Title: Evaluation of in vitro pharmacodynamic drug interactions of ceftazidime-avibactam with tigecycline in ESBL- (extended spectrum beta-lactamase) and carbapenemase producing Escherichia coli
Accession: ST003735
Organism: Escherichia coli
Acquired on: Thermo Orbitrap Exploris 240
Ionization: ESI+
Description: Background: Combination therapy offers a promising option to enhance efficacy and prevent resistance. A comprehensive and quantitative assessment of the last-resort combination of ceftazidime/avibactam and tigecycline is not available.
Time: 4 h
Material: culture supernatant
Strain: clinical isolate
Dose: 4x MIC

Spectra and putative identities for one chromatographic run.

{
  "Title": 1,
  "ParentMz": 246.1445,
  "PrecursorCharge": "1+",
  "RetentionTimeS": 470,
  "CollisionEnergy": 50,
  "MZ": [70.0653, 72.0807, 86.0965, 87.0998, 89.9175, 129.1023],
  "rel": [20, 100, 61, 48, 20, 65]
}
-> Likely formula C10H19N3O4 ([M+H]+, ion C10H20N3O4+). Confidence 0.98.
Fragment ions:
  m/z 70.0653 C4H8N+
  m/z 72.0807 C4H10N+
  m/z 86.0965 C5H12N+
  m/z 129.1023 C6H13N2O+

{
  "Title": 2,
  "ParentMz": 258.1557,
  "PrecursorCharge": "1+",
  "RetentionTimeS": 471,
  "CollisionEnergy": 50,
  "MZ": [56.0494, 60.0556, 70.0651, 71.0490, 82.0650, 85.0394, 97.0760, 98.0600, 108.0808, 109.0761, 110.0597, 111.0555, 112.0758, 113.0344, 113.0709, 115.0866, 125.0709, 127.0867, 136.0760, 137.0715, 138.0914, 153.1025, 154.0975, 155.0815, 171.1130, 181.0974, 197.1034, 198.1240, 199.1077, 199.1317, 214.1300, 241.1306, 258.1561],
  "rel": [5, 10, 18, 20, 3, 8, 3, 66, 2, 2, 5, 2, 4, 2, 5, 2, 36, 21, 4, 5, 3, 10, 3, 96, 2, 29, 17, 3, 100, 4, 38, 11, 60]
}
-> Likely formula C10H19N5O3 ([M+H]+, ion C10H20N5O3+). Confidence 0.98.
Fragment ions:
  m/z 56.0494 C3H6N+
  m/z 70.0651 C4H8N+
  m/z 71.0490 C4H7O+
  m/z 85.0394 C3H5N2O+
  m/z 98.0600 C5H8NO+
  m/z 110.0597 C6H8NO+
  m/z 113.0709 C5H9N2O+
  m/z 125.0709 C6H9N2O+
  m/z 127.0867 C6H11N2O+
  m/z 137.0715 C7H9N2O+
  m/z 153.1025 C8H13N2O+
  m/z 155.0815 C7H11N2O2+
  m/z 181.0974 C9H13N2O2+ (loss of CH7N3O)
  m/z 197.1034 C8H13N4O2+ (loss of C2H7NO)
  m/z 199.1077 C9H15N2O3+ (loss of CH5N3)
  m/z 214.1300 C8H16N5O2+ (loss of C2H4O)
  m/z 258.1561 C10H20N5O3+ precursor
Structure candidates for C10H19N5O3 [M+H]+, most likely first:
  CC(O)C1NC(=O)C(CCCNC(=N)N)NC1=O (in silico) (0.22)
  something else (0.78)

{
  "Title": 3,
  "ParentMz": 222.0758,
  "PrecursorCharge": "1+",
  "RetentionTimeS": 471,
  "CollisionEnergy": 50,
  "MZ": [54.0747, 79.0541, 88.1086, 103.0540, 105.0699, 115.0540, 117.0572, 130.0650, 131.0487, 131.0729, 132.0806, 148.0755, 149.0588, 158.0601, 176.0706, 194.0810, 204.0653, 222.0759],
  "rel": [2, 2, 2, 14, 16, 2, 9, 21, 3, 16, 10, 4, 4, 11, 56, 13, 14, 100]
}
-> Likely formula C11H11NO4 ([M+H]+, ion C11H12NO4+). Confidence 0.99.
Fragment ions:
  m/z 79.0541 C6H7+
  m/z 103.0540 C8H7+
  m/z 105.0699 C8H9+
  m/z 117.0572 C8H7N+•
  m/z 130.0650 C9H8N+ (loss of C2H4O4)
  m/z 131.0487 C9H7O+ (loss of C2H5NO3)
  m/z 131.0729 C9H9N+•
  m/z 132.0806 C9H10N+ (loss of C2H2O4)
  m/z 148.0755 C9H10NO+ (loss of C2H2O3)
  m/z 149.0588 C9H9O2+ (loss of C2H3NO2)
  m/z 158.0601 C10H8NO+ (loss of CH2O2 + H2O)
  m/z 176.0706 C10H10NO2+ (loss of CH2O2)
  m/z 194.0810 C10H12NO3+ (loss of CO)
  m/z 204.0653 C11H10NO3+ (loss of H2O)
  m/z 222.0759 C11H12NO4+ precursor

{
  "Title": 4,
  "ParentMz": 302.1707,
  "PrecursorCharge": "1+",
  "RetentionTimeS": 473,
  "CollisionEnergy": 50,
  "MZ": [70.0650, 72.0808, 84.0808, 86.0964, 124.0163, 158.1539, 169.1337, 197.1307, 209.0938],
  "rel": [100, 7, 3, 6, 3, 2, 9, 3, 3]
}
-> Likely formula C13H23N3O5 ([M+H]+, ion C13H24N3O5+). Confidence 1.00.
Fragment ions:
  m/z 70.0650 C4H8N+
  m/z 72.0808 C4H10N+
  m/z 86.0964 C5H12N+
  m/z 169.1337 C9H17N2O+
Structure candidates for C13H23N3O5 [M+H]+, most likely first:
  Pro-Val-Ser, CC(C)C(NC(=O)C1CCCN1)C(=O)NC(CO)C(=O)O (0.45)
  something else (0.55)

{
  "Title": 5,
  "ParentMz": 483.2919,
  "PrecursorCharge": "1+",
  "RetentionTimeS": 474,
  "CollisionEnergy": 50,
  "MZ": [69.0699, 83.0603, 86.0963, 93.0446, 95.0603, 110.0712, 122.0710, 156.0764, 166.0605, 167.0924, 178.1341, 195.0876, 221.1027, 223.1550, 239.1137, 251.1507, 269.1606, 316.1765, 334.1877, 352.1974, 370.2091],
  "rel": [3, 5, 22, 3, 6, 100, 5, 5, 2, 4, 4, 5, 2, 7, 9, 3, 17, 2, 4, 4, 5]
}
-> Likely formula C22H38N6O6 ([M+H]+, ion C22H39N6O6+). Confidence 1.00.
Fragment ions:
  m/z 83.0603 C4H7N2+
  m/z 86.0963 C5H12N+
  m/z 95.0603 C5H7N2+
  m/z 110.0712 C5H8N3+
  m/z 122.0710 C6H8N3+
  m/z 156.0764 C6H10N3O2+
  m/z 167.0924 C7H11N4O+
  m/z 195.0876 C8H11N4O2+
  m/z 223.1550 C11H19N4O+
  m/z 239.1137 C10H15N4O3+
  m/z 269.1606 C12H21N4O3+

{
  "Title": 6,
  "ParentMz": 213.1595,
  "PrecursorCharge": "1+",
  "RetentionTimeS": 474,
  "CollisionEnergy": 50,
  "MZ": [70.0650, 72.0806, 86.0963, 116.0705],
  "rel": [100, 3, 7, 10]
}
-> Ion formula C11H21N2O2+; adduct and structure open. Confidence 0.99.
Fragment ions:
  m/z 70.0650 C4H8N+
  m/z 86.0963 C5H12N+
  m/z 116.0705 C5H10NO2+ (loss of C6H11N)

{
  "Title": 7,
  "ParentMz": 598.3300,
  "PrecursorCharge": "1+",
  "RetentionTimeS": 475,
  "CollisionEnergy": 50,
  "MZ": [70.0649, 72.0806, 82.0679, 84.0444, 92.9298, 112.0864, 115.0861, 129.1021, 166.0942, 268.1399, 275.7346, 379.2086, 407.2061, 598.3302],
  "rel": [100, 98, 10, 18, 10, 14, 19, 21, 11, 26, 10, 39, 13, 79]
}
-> Likely formula C25H43N9O8 ([M+H]+, ion C25H44N9O8+). Class: Polypeptides. Confidence 0.96.
Fragment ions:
  m/z 70.0649 C4H8N+
  m/z 72.0806 C4H10N+
  m/z 84.0444 C4H6NO+
  m/z 112.0864 C5H10N3+
  m/z 115.0861 C5H11N2O+
  m/z 129.1021 C6H13N2O+
  m/z 268.1399 C11H18N5O3+
  m/z 379.2086 C17H27N6O4+
  m/z 598.3302 C25H44N9O8+ precursor
Structure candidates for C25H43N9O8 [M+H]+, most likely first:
  CC(C)C(NC(=O)CNC(=O)C(CCCNC(=N)N)NC(=O)C1CCC(=O)N1)C(=O)NC(C(=O)NCC(=O)O)C(C)C (in silico) (0.22)
  something else (0.78)

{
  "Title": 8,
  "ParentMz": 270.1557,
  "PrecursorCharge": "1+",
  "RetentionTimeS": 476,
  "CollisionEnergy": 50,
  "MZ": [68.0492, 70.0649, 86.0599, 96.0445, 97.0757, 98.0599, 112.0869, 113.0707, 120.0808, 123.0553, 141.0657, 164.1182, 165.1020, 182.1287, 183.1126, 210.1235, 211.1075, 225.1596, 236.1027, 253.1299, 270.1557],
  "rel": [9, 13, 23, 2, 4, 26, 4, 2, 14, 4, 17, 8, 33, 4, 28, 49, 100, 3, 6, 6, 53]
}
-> Likely formula C11H19N5O3 ([M+H]+, ion C11H20N5O3+). Confidence 0.99.
Fragment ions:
  m/z 68.0492 C4H6N+
  m/z 70.0649 C4H8N+
  m/z 86.0599 C4H8NO+
  m/z 98.0599 C5H8NO+
  m/z 120.0808 C8H10N+
  m/z 123.0553 C6H7N2O+
  m/z 141.0657 C6H9N2O2+
  m/z 164.1182 C9H14N3+
  m/z 165.1020 C9H13N2O+
  m/z 182.1287 C9H16N3O+ (loss of C2H4N2O2)
  m/z 183.1126 C9H15N2O2+ (loss of C2H5N3O)
  m/z 210.1235 C10H16N3O2+ (loss of CH4N2O)
  m/z 211.1075 C10H15N2O3+ (loss of CH5N3)
  m/z 253.1299 C11H17N4O3+ (loss of NH3)
  m/z 270.1557 C11H20N5O3+ precursor
Structure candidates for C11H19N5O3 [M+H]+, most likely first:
  N=C(N)NCCCC1NC(=O)C2CC(O)CN2C1=O (in silico) (0.20)
  something else (0.80)

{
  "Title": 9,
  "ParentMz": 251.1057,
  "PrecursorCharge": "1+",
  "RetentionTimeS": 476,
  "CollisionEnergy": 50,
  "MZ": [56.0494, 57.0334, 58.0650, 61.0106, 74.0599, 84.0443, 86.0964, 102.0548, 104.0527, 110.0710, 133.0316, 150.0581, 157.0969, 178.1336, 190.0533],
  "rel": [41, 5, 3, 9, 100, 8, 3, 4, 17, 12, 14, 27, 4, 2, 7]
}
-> Level 3: C9H18N2O4S | [M+H]+ | Thr-Met or isomer | CSCCC(NC(=O)C(N)C(C)O)C(=O)O.
Fragment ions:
  m/z 56.0494 C3H6N+
  m/z 57.0334 C3H5O+
  m/z 58.0650 C3H8N+
  m/z 61.0106 C2H5S+
  m/z 74.0599 C3H8NO+
  m/z 84.0443 C4H6NO+
  m/z 86.0964 C5H12N+
  m/z 102.0548 C4H8NO2+
  m/z 104.0527 C4H10NS+
  m/z 133.0316 C5H9O2S+
  m/z 150.0581 C5H12NO2S+
  m/z 157.0969 C7H13N2O2+ (loss of C2H6O2S)
  m/z 190.0533 C7H12NO3S+ (loss of C2H7NO)

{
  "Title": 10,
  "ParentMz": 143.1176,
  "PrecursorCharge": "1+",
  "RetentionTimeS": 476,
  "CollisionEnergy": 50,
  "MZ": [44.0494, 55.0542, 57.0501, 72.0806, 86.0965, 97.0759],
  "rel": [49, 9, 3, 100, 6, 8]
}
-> Ion formula C7H15N2O+; adduct and structure open. May be an in-source fragment. Confidence 1.00.
Fragment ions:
  m/z 44.0494 C2H6N+ (loss of C5H9NO)
  m/z 55.0542 C4H7+ (loss of C3H8N2O)
  m/z 72.0806 C4H10N+ (loss of C3H5NO)
  m/z 86.0965 C5H12N+ (loss of C2H3NO)
  m/z 97.0759 C5H9N2+ (loss of C2H6O)

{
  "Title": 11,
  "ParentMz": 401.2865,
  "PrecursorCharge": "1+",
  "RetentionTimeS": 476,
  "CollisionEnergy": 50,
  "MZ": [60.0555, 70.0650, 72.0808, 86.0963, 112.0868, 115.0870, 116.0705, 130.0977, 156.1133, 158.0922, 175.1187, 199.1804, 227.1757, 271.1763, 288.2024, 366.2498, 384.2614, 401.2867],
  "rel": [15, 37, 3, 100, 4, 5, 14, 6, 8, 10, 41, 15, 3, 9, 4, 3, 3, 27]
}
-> isoleucylleucylarginine, CCC(C)C(N)C(=O)NC(CC(C)C)C(=O)NC(CCCN=C(N)N)C(=O)O or a close isomer (C18H36N6O4, [M+H]+). Confidence 0.98.
Fragment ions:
  m/z 70.0650 C4H8N+
  m/z 86.0963 C5H12N+
  m/z 112.0868 C5H10N3+
  m/z 115.0870 C5H11N2O+
  m/z 116.0705 C5H10NO2+
  m/z 130.0977 C5H12N3O+
  m/z 156.1133 C7H14N3O+
  m/z 158.0922 C6H12N3O2+
  m/z 175.1187 C6H15N4O2+
  m/z 199.1804 C11H23N2O+
  m/z 271.1763 C12H23N4O3+
  m/z 401.2867 C18H37N6O4+ precursor
Structure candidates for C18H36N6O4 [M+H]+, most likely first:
  leucylleucylarginine, CC(C)CC(N)C(=O)NC(CC(C)C)C(=O)NC(CCCN=C(N)N)C(=O)O (0.30)
  isoleucylleucylarginine, CCC(C)C(N)C(=O)NC(CC(C)C)C(=O)NC(CCCN=C(N)N)C(=O)O (0.04)
  leucylisoleucylarginine, CCC(C)C(NC(=O)C(N)CC(C)C)C(=O)NC(CCCN=C(N)N)C(=O)O (0.03)
  something else (0.63)

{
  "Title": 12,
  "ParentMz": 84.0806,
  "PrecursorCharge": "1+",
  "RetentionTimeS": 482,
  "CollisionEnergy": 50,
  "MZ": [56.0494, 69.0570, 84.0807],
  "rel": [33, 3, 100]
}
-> Ion formula C5H10N+; adduct and structure open. May be an in-source fragment. Confidence 1.00.
Fragment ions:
  m/z 56.0494 C3H6N+ (loss of C2H4)
  m/z 84.0807 C5H10N+ precursor

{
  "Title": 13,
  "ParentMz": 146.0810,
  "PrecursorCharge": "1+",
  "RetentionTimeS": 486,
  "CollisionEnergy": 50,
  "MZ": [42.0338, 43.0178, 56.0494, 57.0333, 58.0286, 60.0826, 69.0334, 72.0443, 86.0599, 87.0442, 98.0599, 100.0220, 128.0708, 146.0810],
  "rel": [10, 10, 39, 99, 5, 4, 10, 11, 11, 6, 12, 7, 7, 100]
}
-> Ion formula C6H12NO3+; adduct and structure open. Confidence 1.00.
Fragment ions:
  m/z 42.0338 C2H4N+
  m/z 43.0178 C2H3O+
  m/z 56.0494 C3H6N+ (loss of C3H6O3)
  m/z 57.0333 C3H5O+ (loss of C3H7NO2)
  m/z 58.0286 C2H4NO+ (loss of C4H8O2)
  m/z 69.0334 C4H5O+ (loss of C2H7NO2)
  m/z 72.0443 C3H6NO+ (loss of C3H6O2)
  m/z 86.0599 C4H8NO+ (loss of C2H4O2)
  m/z 87.0442 C4H7O2+ (loss of C2H5NO)
  m/z 98.0599 C5H8NO+ (loss of CH4O2)
  m/z 128.0708 C6H10NO2+ (loss of H2O)
  m/z 146.0810 C6H12NO3+ precursor

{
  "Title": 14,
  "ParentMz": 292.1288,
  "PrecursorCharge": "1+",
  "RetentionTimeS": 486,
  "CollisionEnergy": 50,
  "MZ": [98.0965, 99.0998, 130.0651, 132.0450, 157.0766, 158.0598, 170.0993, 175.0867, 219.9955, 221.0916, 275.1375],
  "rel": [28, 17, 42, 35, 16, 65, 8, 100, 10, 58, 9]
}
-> Likely formula C14H17N3O4 ([M+H]+, ion C14H18N3O4+). Confidence 0.78.
Fragment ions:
  m/z 98.0965 C6H12N+
  m/z 130.0651 C9H8N+
  m/z 132.0450 C8H6NO+
  m/z 157.0766 C10H9N2+
  m/z 158.0598 C10H8NO+
  m/z 175.0867 C10H11N2O+
  m/z 221.0916 C11H13N2O3+ (loss of C3H5NO)
Structure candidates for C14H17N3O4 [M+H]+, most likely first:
  CC(N)C(=O)NC(CC1C(=O)Nc2ccccc21)C(=O)O (in silico) (0.06)
  CC(NC(=O)C(N)CC1C(=O)Nc2ccccc21)C(=O)O (in silico) (0.04)
  something else (0.90)

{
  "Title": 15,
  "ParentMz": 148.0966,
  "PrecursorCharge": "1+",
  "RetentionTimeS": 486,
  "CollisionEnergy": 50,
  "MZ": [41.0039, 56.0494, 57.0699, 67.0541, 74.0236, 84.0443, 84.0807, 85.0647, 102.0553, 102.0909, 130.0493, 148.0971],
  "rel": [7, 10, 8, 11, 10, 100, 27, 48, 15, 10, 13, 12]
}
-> Ion formula C6H14NO3+; adduct and structure open. Class: Carboxylic acids and derivatives. Confidence 1.00.
Fragment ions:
  m/z 56.0494 C3H6N+ (loss of C3H8O3)
  m/z 57.0699 C4H9+ (loss of C2H5NO3)
  m/z 67.0541 C5H7+ (loss of CH7NO3)
  m/z 74.0236 C2H4NO2+ (loss of C4H10O)
  m/z 84.0443 C4H6NO+ (loss of C2H8O2)
  m/z 84.0807 C5H10N+ (loss of CH2O2 + H2O)
  m/z 85.0647 C5H9O+ (loss of CH5NO2)
  m/z 102.0553 C4H8NO2+ (loss of C2H6O)
  m/z 102.0909 C5H12NO+ (loss of CH2O2)
  m/z 148.0971 C6H14NO3+ precursor

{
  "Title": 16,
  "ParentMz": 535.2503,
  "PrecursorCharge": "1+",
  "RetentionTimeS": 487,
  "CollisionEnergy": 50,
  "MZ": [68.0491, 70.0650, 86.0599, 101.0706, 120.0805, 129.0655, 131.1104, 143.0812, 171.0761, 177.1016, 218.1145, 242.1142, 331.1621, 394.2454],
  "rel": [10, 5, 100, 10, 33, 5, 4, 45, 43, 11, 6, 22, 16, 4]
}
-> Likely formula C24H34N6O8 ([M+H]+, ion C24H35N6O8+). Confidence 0.96.
Fragment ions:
  m/z 68.0491 C4H6N+
  m/z 70.0650 C4H8N+
  m/z 86.0599 C4H8NO+
  m/z 101.0706 C4H9N2O+
  m/z 120.0805 C8H10N+
  m/z 129.0655 C5H9N2O2+
  m/z 143.0812 C6H11N2O2+
  m/z 171.0761 C7H11N2O3+
  m/z 177.1016 C10H13N2O+
  m/z 331.1621 C15H25NO7+•
Structure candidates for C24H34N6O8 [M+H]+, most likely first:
  CC(NC(=O)C(C)NC(=O)CNC(=O)C1CC(O)CN1C(=O)C(Cc1ccccc1)NC(=O)CN)C(=O)O (in silico) (0.19)
  something else (0.81)

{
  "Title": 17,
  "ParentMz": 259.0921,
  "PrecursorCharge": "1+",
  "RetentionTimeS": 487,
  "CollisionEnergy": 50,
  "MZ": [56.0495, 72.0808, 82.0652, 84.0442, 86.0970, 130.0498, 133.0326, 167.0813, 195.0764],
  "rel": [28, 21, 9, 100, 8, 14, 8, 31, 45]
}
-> Ion formula C10H15N2O6+; adduct and structure open. Confidence 0.99.
Fragment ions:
  m/z 56.0495 C3H6N+
  m/z 72.0808 C4H10N+
  m/z 82.0652 C5H8N+
  m/z 84.0442 C4H6NO+
  m/z 86.0970 C5H12N+
  m/z 130.0498 C5H8NO3+
  m/z 167.0813 C8H11N2O2+ (loss of C2H4O4)
  m/z 195.0764 C9H11N2O3+ (loss of CH2O2 + H2O)
Structure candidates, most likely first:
  Glu-glu, NC(CCC(=O)O)C(=O)NC(CCC(=O)O)C(=O)O as [M+H-H2O]+ (0.24)
  O=C(O)CCC1N=C(O)C(CCC(=O)O)N=C1O as [M+H]+ (0.07)
  PyroGlu-Glu, O=C(O)CCC(NC(=O)C1CCC(=O)N1)C(=O)O as [M+H]+ (0.05)
  .gamma.-Glutamyl-L-glutamic Acid, NC(CCC(=O)NC(CCC(=O)O)C(=O)O)C(=O)O as [M+H-H2O]+ (0.03)
  something else (0.61)

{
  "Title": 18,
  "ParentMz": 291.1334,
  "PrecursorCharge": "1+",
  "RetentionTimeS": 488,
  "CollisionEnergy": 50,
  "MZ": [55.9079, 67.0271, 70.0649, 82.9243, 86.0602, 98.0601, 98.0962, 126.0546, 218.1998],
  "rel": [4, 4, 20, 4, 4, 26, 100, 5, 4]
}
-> Likely formula C15H18N2O4 ([M+H]+, ion C15H19N2O4+). Confidence 0.87.
Fragment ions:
  m/z 70.0649 C4H8N+
  m/z 98.0601 C5H8NO+
  m/z 98.0962 C6H12N+
  m/z 126.0546 C6H8NO2+
